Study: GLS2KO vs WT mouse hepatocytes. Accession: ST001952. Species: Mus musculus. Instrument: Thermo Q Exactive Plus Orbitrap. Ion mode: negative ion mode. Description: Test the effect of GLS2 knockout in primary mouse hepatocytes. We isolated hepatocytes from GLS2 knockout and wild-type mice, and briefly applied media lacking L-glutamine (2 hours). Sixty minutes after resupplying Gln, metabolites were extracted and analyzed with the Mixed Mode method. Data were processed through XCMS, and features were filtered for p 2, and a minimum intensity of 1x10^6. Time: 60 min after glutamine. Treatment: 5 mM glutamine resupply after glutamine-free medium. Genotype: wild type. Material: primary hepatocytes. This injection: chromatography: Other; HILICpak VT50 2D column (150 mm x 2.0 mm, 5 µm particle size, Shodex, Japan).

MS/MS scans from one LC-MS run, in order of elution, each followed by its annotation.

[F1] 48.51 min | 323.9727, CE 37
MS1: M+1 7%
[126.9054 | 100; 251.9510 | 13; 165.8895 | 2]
Unknown.

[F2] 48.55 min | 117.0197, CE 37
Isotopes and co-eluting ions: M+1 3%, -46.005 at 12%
[73.0297 | 100 [C3H5O2- (CO2 lost)]; 117.0202 | 18 [precursor]; 99.9263 | 5; 99.0090 | 5 [C4H3O3- (H2O lost)]; 106.0181 | 4]
The ion is C4H5O4-. Estimated probability 1.00.

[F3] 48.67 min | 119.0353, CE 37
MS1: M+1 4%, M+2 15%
[72.9933 | 100 [C2HO3- (C2H6O lost)]; 119.0354 | 80 [precursor]; 75.0091 | 58 [C2H3O3- (C2H4O lost)]; 108.0697 | 14; 91.9316 | 14; 76.9922 | 12]
The ion is C4H7O4-. Estimated probability 1.00.

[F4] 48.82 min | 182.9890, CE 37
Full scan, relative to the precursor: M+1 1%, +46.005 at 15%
[112.9860 | 100 [C2F3O2- (CHF3 lost)]; 68.9960 | 81 [CF3-]; 71.9272 | 5; 71.9239 | 3; 68.9629 | 2]
The ion is C3HF6O2-. Estimated probability 0.95.

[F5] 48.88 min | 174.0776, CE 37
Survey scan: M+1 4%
[102.0563 | 100 [C4H8NO2- (C3H4O2 lost)]; 75.0090 | 5 [C2H3O3- (C5H9NO lost)]; 116.0722 | 4 [C5H10NO2- (C2H2O2 lost)]; 174.0778 | 2 [precursor]]
Ion C7H12NO4-, likely [M-H]- of C7H13NO4; structure open. Likely class: Carboxylic acids and derivatives. Estimated probability 0.98.

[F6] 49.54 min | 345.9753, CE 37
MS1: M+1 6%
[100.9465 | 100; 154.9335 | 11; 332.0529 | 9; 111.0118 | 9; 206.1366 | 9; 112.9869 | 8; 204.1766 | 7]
Not annotated.

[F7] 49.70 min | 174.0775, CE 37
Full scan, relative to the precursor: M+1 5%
[102.0563 | 100 [C4H8NO2- (C3H4O2 lost)]; 75.0090 | 3; 174.0773 | 2 [precursor]]
Ion C7H12NO4-, likely [M-H]- of C7H13NO4; structure open. Estimated probability 0.98.

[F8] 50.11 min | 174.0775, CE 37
[102.0563 | 100 [C4H8NO2- (C3H4O2 lost)]; 75.0091 | 4 [C2H3O3- (C5H9NO lost)]]
Ion C7H12NO4-, likely [M-H]- of C7H13NO4; structure open. Likely class: Carboxylic acids and derivatives. Estimated probability 0.94.
Candidates for C7H13NO4 [M-H]-, with the chance of each: Spermidic acid, O=C(O)CCCNCCC(=O)O (15%); other (85%)

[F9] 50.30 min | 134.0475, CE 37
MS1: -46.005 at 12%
[134.0479 | 100 [precursor]; 107.0365 | 30 [C4H3N4- (HCN lost)]; 92.0251 | 5 [C4H2N3- (CH2N2 lost)]; 67.9310 | 3]
The ion is C5H4N5-. Estimated probability 1.00.

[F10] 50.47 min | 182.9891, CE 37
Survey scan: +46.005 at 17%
[112.9860 | 100 [C2F3O2- (CHF3 lost)]; 68.9960 | 73 [CF3-]]
The ion is C3HF6O2-. Estimated probability 0.99.

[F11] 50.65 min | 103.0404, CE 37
[59.0138 | 100 [C2H3O2- (C2H4O lost)]; 54.9309 | 28; 51.9836 | 27; 99.1288 | 22]
The ion is C4H7O3-. Estimated probability 1.00.

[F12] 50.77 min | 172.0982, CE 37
[172.0983 | 100 [precursor]; 85.0297 | 91 [C4H5O2- (C4H9NO lost)]; 84.0821 | 27 [C5H10N- (C3H4O3 lost)]; 86.0613 | 20 [C4H8NO- (C4H6O2 lost)]]
The ion is C8H14NO3-. Estimated probability 1.00.

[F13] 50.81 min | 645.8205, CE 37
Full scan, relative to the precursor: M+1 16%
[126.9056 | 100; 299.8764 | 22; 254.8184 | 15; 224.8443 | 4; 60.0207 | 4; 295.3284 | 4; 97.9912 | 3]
Unassigned.

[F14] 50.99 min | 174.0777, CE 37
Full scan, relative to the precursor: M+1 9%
[102.0563 | 100 [C4H8NO2- (C3H4O2 lost)]; 75.0090 | 3; 55.9949 | 2; 84.1064 | 2]
Ion C7H12NO4-, likely [M-H]- of C7H13NO4; structure open. Estimated probability 0.94.
Candidates for C7H13NO4 [M-H]-, with the chance of each: Spermidic acid, O=C(O)CCCNCCC(=O)O (15%); other (85%)

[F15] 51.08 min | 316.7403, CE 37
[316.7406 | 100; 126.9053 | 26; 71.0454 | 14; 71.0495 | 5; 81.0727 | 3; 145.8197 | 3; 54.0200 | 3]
Not annotated.

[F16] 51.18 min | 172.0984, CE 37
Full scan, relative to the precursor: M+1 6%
[172.0988 | 100 [precursor]; 85.0297 | 86 [C4H5O2- (C4H9NO lost)]; 84.0822 | 33 [C5H10N- (C3H4O3 lost)]; 86.0613 | 10 [C4H8NO- (C4H6O2 lost)]; 57.0344 | 10 [C3H5O-]; 65.0283 | 6]
Ion C8H14NO3-, likely [M-H]- of C8H15NO3; structure open. Estimated probability 0.99.
Candidates for C8H15NO3 [M-H]-, with the chance of each: CC(C)(C(=O)O)N1CCOCC1 (33%); other (67%)

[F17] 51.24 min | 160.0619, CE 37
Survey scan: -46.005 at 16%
[59.0139 | 100 [C2H3O2-]; 74.0249 | 16 [C2H4NO2- (C4H6O2 lost)]; 160.0628 | 14 [precursor]; 116.0726 | 12 [C5H10NO2- (CO2 lost)]]
The ion is C6H10NO4-. Estimated probability 0.99.

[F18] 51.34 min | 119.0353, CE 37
[119.0352 | 100 [precursor]; 75.0089 | 68 [C2H3O3- (C2H4O lost)]; 72.9930 | 61 [C2HO3- (C2H6O lost)]; 53.9791 | 57]
The ion is C4H7O4-. Estimated probability 1.00.

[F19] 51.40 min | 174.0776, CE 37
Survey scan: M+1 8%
[102.0564 | 100 [C4H8NO2- (C3H4O2 lost)]; 75.0091 | 4; 116.0724 | 4; 174.0782 | 4 [precursor]]
Ion C7H12NO4-, likely [M-H]- of C7H13NO4; structure open. Estimated probability 0.98.

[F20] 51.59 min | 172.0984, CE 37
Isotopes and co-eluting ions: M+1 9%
[85.0298 | 100 [C4H5O2- (C4H9NO lost)]; 172.0986 | 98 [precursor]; 84.0822 | 63 [C5H10N- (C3H4O3 lost)]; 89.1187 | 9; 57.0345 | 8 [C3H5O-]]
Ion C8H14NO3-, likely [M-H]- of C8H15NO3; structure open. Estimated probability 0.98.
Candidates for C8H15NO3 [M-H]-, with the chance of each: CC(C)(C(=O)O)N1CCOCC1 (32%); other (68%)

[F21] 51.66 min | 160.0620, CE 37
[59.0138 | 100 [C2H3O2-]; 116.0720 | 17 [C5H10NO2- (CO2 lost)]; 74.0250 | 12 [C2H4NO2- (C4H6O2 lost)]; 140.0321 | 7; 52.0634 | 6]
Ion C6H10NO4-, likely [M-H]- of C6H11NO4; structure open. Estimated probability 0.97.

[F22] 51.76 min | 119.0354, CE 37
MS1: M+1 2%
[72.9933 | 100 [C2HO3- (C2H6O lost)]; 75.0089 | 66 [C2H3O3- (C2H4O lost)]; 119.0355 | 33 [precursor]; 88.0004 | 14]
The ion is C4H7O4-. Estimated probability 1.00.

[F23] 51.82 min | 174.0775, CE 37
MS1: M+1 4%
[102.0563 | 100 [C4H8NO2- (C3H4O2 lost)]; 75.0090 | 5 [C2H3O3- (C5H9NO lost)]; 174.0780 | 3 [precursor]]
Ion C7H12NO4-, likely [M-H]- of C7H13NO4; structure open. Likely class: Carboxylic acids and derivatives. Estimated probability 0.98.

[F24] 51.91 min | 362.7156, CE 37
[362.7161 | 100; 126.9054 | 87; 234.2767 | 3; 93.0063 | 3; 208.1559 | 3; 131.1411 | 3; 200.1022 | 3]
No annotation.

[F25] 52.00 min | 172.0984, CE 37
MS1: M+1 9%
[85.0298 | 100 [C4H5O2- (C4H9NO lost)]; 172.0984 | 90 [precursor]; 84.0822 | 33 [C5H10N- (C3H4O3 lost)]; 120.9582 | 7; 86.0610 | 7 [C4H8NO- (C4H6O2 lost)]]
Ion C8H14NO3-, likely [M-H]- of C8H15NO3; structure open. Estimated probability 0.99.
Candidates for C8H15NO3 [M-H]-, with the chance of each: CC(C)(C(=O)O)N1CCOCC1 (33%); other (67%)

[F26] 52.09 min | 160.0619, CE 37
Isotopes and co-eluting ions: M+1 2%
[59.0139 | 100 [C2H3O2-]; 74.0251 | 33 [C2H4NO2- (C4H6O2 lost)]; 85.0299 | 18 [C4H5O2- (C2H5NO2 lost)]; 116.0723 | 8 [C5H10NO2- (CO2 lost)]; 156.8091 | 5]
Ion C6H10NO4-, likely [M-H]- of C6H11NO4; structure open. Estimated probability 0.98.
Candidates for C6H11NO4 [M-H]-, with the chance of each: 4-[acetyl(hydroxy)amino]butanoic acid, CC(=O)N(O)CCCC(=O)O (26%); other (74%)

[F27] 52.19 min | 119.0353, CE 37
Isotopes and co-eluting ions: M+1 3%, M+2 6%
[72.9932 | 100 [C2HO3- (C2H6O lost)]; 75.0089 | 99 [C2H3O3- (C2H4O lost)]; 119.0357 | 40 [precursor]; 116.9846 | 23; 109.9783 | 22]
The ion is C4H7O4-. Estimated probability 1.00.

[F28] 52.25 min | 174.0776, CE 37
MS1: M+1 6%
[102.0563 | 100 [C4H8NO2- (C3H4O2 lost)]; 75.0089 | 5 [C2H3O3- (C5H9NO lost)]; 116.0719 | 4; 174.0779 | 3 [precursor]]
Ion C7H12NO4-, likely [M-H]- of C7H13NO4; structure open. Likely class: Carboxylic acids and derivatives. Estimated probability 0.98.

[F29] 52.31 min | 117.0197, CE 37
[73.0296 | 100 [C3H5O2- (CO2 lost)]; 99.9262 | 43; 112.9462 | 18; 117.0205 | 17 [precursor]]
The ion is C4H5O4-. Estimated probability 1.00.

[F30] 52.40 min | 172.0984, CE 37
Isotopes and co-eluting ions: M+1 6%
[85.0297 | 100 [C4H5O2- (C4H9NO lost)]; 172.0984 | 94 [precursor]; 84.0820 | 36 [C5H10N- (C3H4O3 lost)]; 86.0614 | 17 [C4H8NO- (C4H6O2 lost)]; 57.0345 | 8 [C3H5O-]; 134.0760 | 3; 106.0937 | 3; 111.0827 | 3; 51.9202 | 3]
Ion C8H14NO3-, likely [M-H]- of C8H15NO3; structure open. Estimated probability 0.99.
Candidates for C8H15NO3 [M-H]-, with the chance of each: CC(C)(C(=O)O)N1CCOCC1 (33%); other (67%)

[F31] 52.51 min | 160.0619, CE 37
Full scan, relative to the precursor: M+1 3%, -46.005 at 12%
[59.0139 | 100 [C2H3O2-]; 74.0249 | 43 [C2H4NO2- (C4H6O2 lost)]; 85.0295 | 9 [C4H5O2- (C2H5NO2 lost)]; 73.0208 | 7; 57.9936 | 5 [CNO2-]; 116.0721 | 4 [C5H10NO2- (CO2 lost)]]
The ion is C6H10NO4-. Estimated probability 1.00.

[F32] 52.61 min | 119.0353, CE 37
[72.9933 | 100 [C2HO3- (C2H6O lost)]; 75.0090 | 74 [C2H3O3- (C2H4O lost)]; 119.0354 | 65 [precursor]]
The ion is C4H7O4-. Estimated probability 1.00.

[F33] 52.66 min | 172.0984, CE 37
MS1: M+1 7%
[102.0562 | 100 [C4H8NO2- (C4H6O lost)]; 75.0088 | 5 [C2H3O3- (C6H11N lost)]]
Ion C8H14NO3-, likely [M-H]- of C8H15NO3; structure open. Estimated probability 0.98.

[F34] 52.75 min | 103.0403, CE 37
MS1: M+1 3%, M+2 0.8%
[59.0138 | 100 [C2H3O2- (C2H4O lost)]; 71.0482 | 29; 103.0403 | 19 [precursor]]
The ion is C4H7O3-. Estimated probability 1.00.

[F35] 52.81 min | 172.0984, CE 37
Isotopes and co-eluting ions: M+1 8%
[85.0298 | 100 [C4H5O2- (C4H9NO lost)]; 172.0985 | 80 [precursor]; 84.0821 | 25 [C5H10N- (C3H4O3 lost)]; 86.0615 | 15 [C4H8NO- (C4H6O2 lost)]; 71.8783 | 4; 57.0346 | 3; 130.0885 | 3]
Ion C8H14NO3-, likely [M-H]- of C8H15NO3; structure open. Estimated probability 0.99.
Candidates for C8H15NO3 [M-H]-, with the chance of each: CC(C)(C(=O)O)N1CCOCC1 (33%); other (67%)

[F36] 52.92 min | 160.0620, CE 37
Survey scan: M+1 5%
[59.0138 | 100 [C2H3O2-]; 74.0249 | 29 [C2H4NO2- (C4H6O2 lost)]; 116.0722 | 15 [C5H10NO2- (CO2 lost)]; 85.0298 | 8 [C4H5O2- (C2H5NO2 lost)]; 73.0187 | 5; 160.0624 | 5 [precursor]; 73.0227 | 5; 137.8325 | 4; 57.9935 | 4; 89.9413 | 3]
Ion C6H10NO4-, likely [M-H]- of C6H11NO4; structure open. Estimated probability 0.97.
Candidates for C6H11NO4 [M-H]-, with the chance of each: 4-[acetyl(hydroxy)amino]butanoic acid, CC(=O)N(O)CCCC(=O)O (26%); other (74%)

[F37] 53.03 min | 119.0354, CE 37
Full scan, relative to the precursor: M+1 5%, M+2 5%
[119.0352 | 100 [precursor]; 72.9932 | 93 [C2HO3- (C2H6O lost)]; 75.0089 | 90 [C2H3O3- (C2H4O lost)]]
The ion is C4H7O4-. Estimated probability 1.00.

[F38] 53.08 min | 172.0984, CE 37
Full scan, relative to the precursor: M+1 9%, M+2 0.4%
[102.0563 | 100 [C4H8NO2- (C4H6O lost)]; 75.0089 | 3]
Ion C8H14NO3-, likely [M-H]- of C8H15NO3; structure open. Estimated probability 0.98.
